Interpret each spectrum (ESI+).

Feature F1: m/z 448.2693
[55.055 <39> <C4H7+>; 83.050 <100> <C5H7O+>; 331.190 <6> <C20H27O4+>]
Interpretation: C25H38NO6+; most likely C25H34O6 as [M+NH4]+. No structure assigned. Collision energy 27.5.

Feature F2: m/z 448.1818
[69.034 <38> <C4H5O+>; 81.034 <30> <C5H5O+>; 85.029 <100> <C4H5O2+>; 87.008 <33> <C3H3O3+>; 97.029 <38> <C5H5O2+>; 99.045 <19> <C5H7O2+>; 105.019 <48> <C3H5O4+>; 109.029 <33> <C6H5O2+>; 127.039 <73> <C6H7O3+>; 137.060 <18> <C8H9O2+>; 145.050 <27> <C6H9O4+>; 159.029 <18> <C6H7O5+>; 231.050 <19> <C9H11O7+>; 291.122 <21> <C16H19O5+>]
Interpretation: Ion formula C19H30NO11+; adduct and structure open. Collision energy 27.5.

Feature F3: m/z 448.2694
[55.055 <38> <C4H7+>; 83.050 <100> <C5H7O+>; 91.055 <9> <C7H7+>; 105.070 <11> <C8H9+>; 107.086 <28> <C8H11+>; 119.086 <22> <C9H11+>; 133.101 <17> <C10H13+>; 147.080 <10> <C10H11O+>; 161.096 <9> <C11H13O+>; 165.091 <10> <C10H13O2+>; 179.107 <8> <C11H15O2+>; 207.102 <16> <C12H15O3+>; 225.112 <28> <C12H17O4+>; 331.190 <11> <C20H27O4+>]
Interpretation: C25H38NO6+; most likely C25H34O6 as [M+NH4]+. No structure assigned. Collision energy 27.5.

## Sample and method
Organism listed for the study: Solidago canadensis
Mass spectrometer: Q Exactive
Project: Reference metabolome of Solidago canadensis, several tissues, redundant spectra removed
